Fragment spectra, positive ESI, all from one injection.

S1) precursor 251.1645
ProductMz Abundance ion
109.1012 1000 C8H13+ (loss of C7H10O3)
251.1644 442 precursor
233.1539 379 C15H21O2+ (loss of H2O)
233.1175 339
193.1224 230 C12H17O2+ (loss of C3H6O)
205.1223 220 C13H17O2+ (loss of C2H6O)
85.0649 202 C5H9O+ (loss of C10H14O2)
95.0492 169 C6H7O+ (loss of C9H16O2)
175.1118 164 C12H15O+ (loss of C3H8O2)
191.1066 157 C12H15O2+ (loss of C3H8O)
191.1428 146 C13H19O+ (loss of C2H4O2)
219.1017 143
193.1585 141 C13H21O+ (loss of C2H2O2)
173.1324 141 C13H17+ (loss of C2H6O3)
107.0855 140 C8H11+ (loss of C7H12O3)
95.0856 126 C7H11+ (loss of C8H12O3)
145.1012 126 C11H13+ (loss of C4H10O3)
119.0855 125 C9H11+ (loss of C6H12O3)
215.1431 119 C15H19O+ (loss of 2 H2O)
105.0699 115 C8H9+ (loss of C7H14O3)
177.0908 114 C11H13O2+ (loss of C4H10O)
147.1169 113 C11H15+ (loss of C4H8O3)
133.1010 112
121.1012 112
205.1590 112 C14H21O+ (loss of CH2O2)
81.0700 111 C6H9+ (loss of C9H14O3)
149.0960 109 C10H13O+ (loss of C5H10O2)
127.1117 106 C8H15O+ (loss of C7H8O2)
Assignment: Ion formula C15H23O3+; adduct and structure open. Estimated probability 1.00. Observed at 495 s.

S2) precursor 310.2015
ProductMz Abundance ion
116.0706 1000 C5H10NO2+ (loss of C12H18O2)
155.1067 292 C9H15O2+ (loss of C8H13NO2)
99.0441 273 C5H7O2+
275.2019 234
93.0700 185 C7H9+
199.1481 164 C15H19+ (loss of C2H9NO4)
147.1168 162 C11H15+ (loss of C6H13NO4)
95.0855 161 C7H11+
293.2128 148
292.1912 142 C17H26NO3+ (loss of H2O)
310.2045 135 precursor
219.1381 121 C14H19O2+ (loss of C3H9NO2)
107.0856 115 C8H11+
293.1401 112
159.1168 111 C12H15+ (loss of C5H13NO4)
135.1168 109 C10H15+ (loss of C7H13NO4)
81.0701 108 C6H9+
177.1272 100 C12H17O+ (loss of C5H11NO3)
161.0961 97 C11H13O+ (loss of C6H15NO3)
121.1012 94
109.1013 93 C8H13+
133.1012 90
257.1898 82
239.1796 81
119.0855 81 C9H11+ (loss of C8H17NO4)
132.0655 80 C5H10NO3+ (loss of C12H18O)
293.1762 79
114.0550 78 C5H8NO2+ (loss of C12H20O2)
Assignment: Ion formula C17H28NO4+; adduct and structure open. Estimated probability 1.00. Observed at 495 s.

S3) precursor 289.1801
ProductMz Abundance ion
289.1798 1000 precursor
121.1012 456
271.1695 442 C18H23O2+ (loss of H2O)
229.1586 330 C16H21O+ (loss of C2H4O2)
135.0804 291 C9H11O+ (loss of C9H14O2)
149.0961 275 C10H13O+ (loss of C8H12O2)
271.1335 217
230.1176 208
247.1694 191 C16H23O2+ (loss of C2H2O)
187.1116 183 C13H15O+ (loss of C5H10O2)
243.1364 183
145.1013 172 C11H13+ (loss of C7H12O3)
159.1170 168 C12H15+ (loss of C6H10O3)
119.0855 160 C9H11+ (loss of C9H14O3)
173.0960 156 C12H13O+ (loss of C6H12O2)
121.0648 152 C8H9O+ (loss of C10H16O2)
171.1169 152 C13H15+ (loss of C5H10O3)
231.1377 147 C15H19O2+ (loss of C3H6O)
107.0856 143 C8H11+ (loss of C10H14O3)
105.0700 139 C8H9+ (loss of C10H16O3)
133.1011 139
229.1229 138 C15H17O2+ (loss of C3H8O)
109.0648 135 C7H9O+ (loss of C11H16O2)
95.0854 131 C7H11+ (loss of C11H14O3)
271.0975 130
202.1222 127
93.0699 127 C7H9+ (loss of C11H16O3)
185.1322 124 C14H17+ (loss of C4H8O3)
Assignment: Ion formula C18H25O3+; adduct and structure open. Estimated probability 0.99. Observed at 489 s.

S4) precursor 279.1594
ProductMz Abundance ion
279.1585 1000 precursor
261.1484 884 C16H21O3+ (loss of H2O)
177.0910 688 C11H13O2+ (loss of C5H10O2)
233.1534 618 C15H21O2+ (loss of CH2O2)
107.0855 513 C8H11+ (loss of C8H12O4)
221.1174 482 C13H17O3+ (loss of C3H6O)
219.1381 477 C14H19O2+ (loss of C2H4O2)
201.1273 469 C14H17O+ (loss of C2H6O3)
173.1324 351 C13H17+ (loss of C3H6O4)
95.0855 343 C7H11+ (loss of C9H12O4)
159.1169 332 C12H15+ (loss of C4H8O4)
149.0961 329 C10H13O+ (loss of C6H10O3)
119.0855 326 C9H11+ (loss of C7H12O4)
243.1379 322 C16H19O2+ (loss of 2 H2O)
105.0699 320 C8H9+ (loss of C8H14O4)
133.1011 293
109.1012 293 C8H13+ (loss of C8H10O4)
121.1011 292
135.0804 270 C9H11O+ (loss of C7H12O3)
109.0649 266 C7H9O+ (loss of C9H14O3)
93.0699 264 C7H9+ (loss of C9H14O4)
247.1328 262 C15H19O3+ (loss of CH4O)
145.1012 255 C11H13+ (loss of C5H10O4)
175.1117 254 C12H15O+ (loss of C4H8O3)
81.0700 252 C6H9+ (loss of C10H14O4)
163.1117 248 C11H15O+ (loss of C5H8O3)
123.0804 240
147.1167 224 C11H15+ (loss of C5H8O4)
Assignment: Best ion formula, uncertain: C16H23O4+. May be an in-source fragment. Estimated probability 0.88. Observed at 489 s.

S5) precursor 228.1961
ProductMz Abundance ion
95.0856 1000 C7H11+ (loss of C6H15NO2)
175.1482 647 C13H19+ (loss of 2 H2O + NH3)
109.1013 625 C8H13+ (loss of C5H13NO2)
81.0701 385 C6H9+ (loss of C7H17NO2)
83.0857 341 C6H11+ (loss of C7H15NO2)
193.1588 282 C13H21O+ (loss of H2O + NH3)
97.1012 272 C7H13+ (loss of C6H13NO2)
133.1012 220
119.0855 174 C9H11+ (loss of C4H15NO2)
228.1960 118 precursor
93.0700 114 C7H9+ (loss of C6H17NO2)
151.1482 114 C11H19+ (loss of C2H7NO2)
111.0805 112 C7H11O+ (loss of C6H15NO)
147.1167 106 C11H15+ (loss of C2H11NO2)
97.0648 86 C6H9O+ (loss of C7H17NO)
137.0962 84
211.1695 81 C13H23O2+ (loss of NH3)
123.1168 81 C9H15+ (loss of C4H11NO2)
107.0856 79 C8H11+ (loss of C5H15NO2)
105.0699 73 C8H9+ (loss of C5H17NO2)
149.1326 71 C11H17+ (loss of C2H9NO2)
135.1168 65 C10H15+ (loss of C3H11NO2)
85.0650 62 C5H9O+ (loss of C8H17NO)
91.0543 59 C7H7+ (loss of C6H19NO2)
121.1013 55
79.0545 50 C6H7+ (loss of C7H19NO2)
123.0805 49
111.1168 43 C8H15+ (loss of C5H11NO2)
Assignment: Ion formula C13H26NO2+; adduct and structure open. Class: Fatty Acyls. Estimated probability 1.00. Observed at 485 s.

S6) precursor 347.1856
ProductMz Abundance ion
135.0804 1000 C9H11O+
136.0838 827
347.1842 752 precursor
236.1183 469
329.1752 435 C20H25O4+ (loss of H2O)
137.0864 345
235.1158 296
301.1800 276 C19H25O3+ (loss of CH2O2)
283.1694 271 C19H23O2+ (loss of CH2O2 + H2O)
311.1642 211 C20H23O3+ (loss of 2 H2O)
107.0855 178 C8H11+
95.0856 177 C7H11+
173.0962 171 C12H13O+ (loss of C8H14O4)
119.0855 171 C9H11+
81.0700 166 C6H9+
109.1013 165 C8H13+
161.0963 158 C11H13O+ (loss of C9H14O4)
287.1642 155 C18H23O3+ (loss of C2H4O2)
269.1538 154 C18H21O2+ (loss of C2H6O3)
145.1012 150 C11H13+
121.1012 148
93.0699 144 C7H9+
187.1118 137 C13H15O+ (loss of C7H12O4)
234.1127 134
255.1742 133 C18H23O+ (loss of C2H4O4)
241.1588 130 C17H21O+ (loss of C3H6O4)
133.1011 128
157.1012 128 C12H13+ (loss of C8H14O5)
Assignment: Ion formula C20H27O5+; adduct and structure open. Estimated probability 1.00. Observed at 489 s.

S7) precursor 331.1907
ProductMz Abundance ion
331.1900 1000 precursor
313.1801 677 C20H25O3+ (loss of H2O)
285.1850 281 C19H25O2+ (loss of CH2O2)
313.1436 243
295.1694 242 C20H23O2+ (loss of 2 H2O)
267.1744 231 C19H23O+ (loss of CH2O2 + H2O)
107.0855 223 C8H11+
271.1694 184 C18H23O2+ (loss of C2H4O2)
187.1118 181 C13H15O+ (loss of C7H12O3)
119.0855 180 C9H11+
161.0960 179 C11H13O+ (loss of C9H14O3)
95.0855 171 C7H11+
109.1012 165 C8H13+
81.0700 161 C6H9+
285.1489 159 C18H21O3+ (loss of C2H6O)
121.1012 159
133.1013 156
135.0805 150 C9H11O+ (loss of C11H16O3)
105.0698 148 C8H9+
145.1012 147 C11H13+ (loss of C9H14O4)
159.1167 145 C12H15+ (loss of C8H12O4)
93.0699 141 C7H9+
159.0806 138 C11H11O+ (loss of C9H16O3)
149.0963 136 C10H13O+ (loss of C10H14O3)
173.0960 136 C12H13O+ (loss of C8H14O3)
171.1171 135 C13H15+ (loss of C7H12O4)
183.1170 134 C14H15+ (loss of C6H12O4)
225.1272 133 C16H17O+ (loss of C4H10O3)
Assignment: Ion formula C20H27O4+; adduct and structure open. Estimated probability 0.99. Observed at 493 s.

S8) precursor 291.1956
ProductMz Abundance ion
291.1958 1000 precursor
135.0806 811 C9H11O+ (loss of C9H16O2)
273.1850 595 C18H25O2+ (loss of H2O)
151.0755 561 C9H11O2+ (loss of C9H16O)
273.1490 503
149.0962 490 C10H13O+ (loss of C8H14O2)
107.0856 469 C8H11+ (loss of C10H16O3)
95.0855 421 C7H11+ (loss of C11H16O3)
119.0855 419 C9H11+ (loss of C9H16O3)
231.1379 417 C15H19O2+ (loss of C3H8O)
171.1169 398 C13H15+ (loss of C5H12O3)
189.1273 384 C13H17O+ (loss of C5H10O2)
145.1013 362 C11H13+ (loss of C7H14O3)
109.0649 359 C7H9O+ (loss of C11H18O2)
121.1012 350
159.0806 345 C11H11O+ (loss of C7H16O2)
133.1013 335
157.1010 307 C12H13+ (loss of C6H14O3)
111.0804 306 C7H11O+ (loss of C11H16O2)
81.0701 304 C6H9+
193.0857 304 C11H13O3+ (loss of C7H14)
245.1532 302 C16H21O2+ (loss of C2H6O)
93.0699 300 C7H9+ (loss of C11H18O3)
137.0961 300 C9H13O+ (loss of C9H14O2)
207.1377 299 C13H19O2+ (loss of C5H8O)
161.0961 290 C11H13O+ (loss of C7H14O2)
185.1325 284 C14H17+ (loss of C4H10O3)
215.1430 277 C15H19O+ (loss of C3H8O2)
Assignment: Ion formula C18H27O3+; adduct and structure open. Estimated probability 1.00. Observed at 486 s.

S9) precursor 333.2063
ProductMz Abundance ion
333.2056 1000 precursor
315.1959 644 C20H27O3+ (loss of H2O)
315.1589 504
107.0855 430 C8H11+
119.0856 404 C9H11+
109.0648 362 C7H9O+
95.0855 332 C7H11+
93.0699 319 C7H9+
135.0803 316 C9H11O+ (loss of C11H18O3)
109.1012 308 C8H13+
297.1850 306 C20H25O2+ (loss of 2 H2O)
287.2004 306 C19H27O2+ (loss of CH2O2)
121.1011 295
133.1012 281
145.1012 271 C11H13+ (loss of C9H16O4)
159.1169 264 C12H15+ (loss of C8H14O4)
97.0284 264 C5H5O2+
149.0961 263 C10H13O+ (loss of C10H16O3)
157.1011 252 C12H13+ (loss of C8H16O4)
81.0700 247 C6H9+
171.1167 238 C13H15+ (loss of C7H14O4)
165.0910 231 C10H13O2+ (loss of C10H16O2)
269.1899 230 C19H25O+ (loss of CH2O2 + H2O)
273.1849 230 C18H25O2+ (loss of C2H4O2)
161.0961 229 C11H13O+ (loss of C9H16O3)
105.0699 228 C8H9+
137.0960 219 C9H13O+ (loss of C11H16O3)
95.0491 216 C6H7O+
Assignment: Ion formula C20H29O4+; adduct and structure open. Estimated probability 1.00. Observed at 490 s.

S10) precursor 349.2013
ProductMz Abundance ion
331.1907 1000 C20H27O4+ (loss of H2O)
349.1995 836 precursor
285.1850 592 C19H25O2+ (loss of CH2O2 + H2O)
313.1800 549 C20H25O3+ (loss of 2 H2O)
303.1956 445 C19H27O3+ (loss of CH2O2)
109.1012 443 C8H13+
107.0856 359 C8H11+
119.0856 344 C9H11+
121.1012 324
95.0856 317 C7H11+
135.0804 314 C9H11O+
133.1011 312
145.1012 311 C11H13+
159.1170 309 C12H15+ (loss of C8H14O5)
151.0755 304 C9H11O2+ (loss of C11H18O3)
81.0701 304 C6H9+
99.0441 298 C5H7O2+
257.1902 297 C18H25O+ (loss of C2H4O4)
93.0699 281 C7H9+
271.1692 259 C18H23O2+ (loss of C2H6O3)
331.1533 258
161.0961 254 C11H13O+ (loss of C9H16O4)
149.0961 252 C10H13O+
105.0700 252 C8H9+
123.0804 248
175.1117 245 C12H15O+ (loss of C8H14O4)
157.1012 244 C12H13+ (loss of C8H16O5)
173.1324 235 C13H17+ (loss of C7H12O5)
Assignment: Ion formula C20H29O5+; adduct and structure open. Estimated probability 1.00. Observed at 494 s.

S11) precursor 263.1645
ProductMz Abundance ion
263.1639 1000 precursor
245.1534 122 C16H21O2+ (loss of H2O)
203.1430 107 C14H19O+ (loss of C2H4O2)
147.0805 104 C10H11O+ (loss of C6H12O2)
161.0962 95 C11H13O+ (loss of C5H10O2)
207.1015 91 C12H15O3+ (loss of C4H8)
189.0911 87 C12H13O2+ (loss of C4H10O)
119.0855 69 C9H11+ (loss of C7H12O3)
133.1012 56
159.1170 52 C12H15+ (loss of C4H8O3)
185.1325 51 C14H17+ (loss of C2H6O3)
157.1013 43 C12H13+ (loss of C4H10O3)
107.0856 40 C8H11+ (loss of C8H12O3)
217.1226 40 C14H17O2+ (loss of C2H6O)
135.0804 39 C9H11O+ (loss of C7H12O2)
245.1168 39
105.0700 36 C8H9+ (loss of C8H14O3)
217.1582 36 C15H21O+ (loss of CH2O2)
81.0700 36 C6H9+ (loss of C10H14O3)
149.0961 33 C10H13O+ (loss of C6H10O2)
143.0856 33 C11H11+ (loss of C5H12O3)
175.1119 32 C12H15O+ (loss of C4H8O2)
203.1065 32 C13H15O2+ (loss of C3H8O)
121.1012 31
163.0755 29 C10H11O2+ (loss of C6H12O)
227.1430 28 C16H19O+ (loss of 2 H2O)
189.1273 27 C13H17O+ (loss of C3H6O2)
199.1480 26 C15H19+ (loss of CH2O2 + H2O)
Assignment: Ion formula C16H23O3+; adduct and structure open. Estimated probability 1.00. Observed at 493 s.

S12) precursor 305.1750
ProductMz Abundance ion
305.1744 1000 precursor
287.1641 476 C18H23O3+ (loss of H2O)
259.1694 263 C17H23O2+ (loss of CH2O2)
109.0648 257 C7H9O+ (loss of C11H16O3)
107.0856 195 C8H11+ (loss of C10H14O4)
245.1536 193 C16H21O2+ (loss of C2H4O2)
119.0856 178 C9H11+ (loss of C9H14O4)
81.0700 176 C6H9+
95.0856 173 C7H11+
269.1537 162 C18H21O2+ (loss of 2 H2O)
121.1011 152
161.0960 147 C11H13O+ (loss of C7H12O3)
93.0699 146 C7H9+
133.1012 144
159.1169 144 C12H15+ (loss of C6H10O4)
135.0805 140 C9H11O+ (loss of C9H14O3)
145.1012 139 C11H13+ (loss of C7H12O4)
109.1013 139 C8H13+ (loss of C10H12O4)
151.0754 136 C9H11O2+ (loss of C9H14O2)
157.1013 133 C12H13+ (loss of C6H12O4)
227.1429 131 C16H19O+ (loss of C2H6O3)
208.1453 129 C13H20O2+•
123.0804 128
171.1169 124 C13H15+ (loss of C5H10O4)
241.1589 118 C17H21O+ (loss of CH2O2 + H2O)
287.1281 117
149.0961 114 C10H13O+ (loss of C8H12O3)
165.0913 110 C10H13O2+ (loss of C8H12O2)
Assignment: Ion formula C18H25O4+; adduct and structure open. Estimated probability 1.00. Observed at 492 s.

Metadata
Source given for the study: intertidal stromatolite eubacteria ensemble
Mass spectrometer: Q Exactive
Material: pool water (dissolved organic matter)
Setting: stromatolite barrage pool
Site: S5
Method: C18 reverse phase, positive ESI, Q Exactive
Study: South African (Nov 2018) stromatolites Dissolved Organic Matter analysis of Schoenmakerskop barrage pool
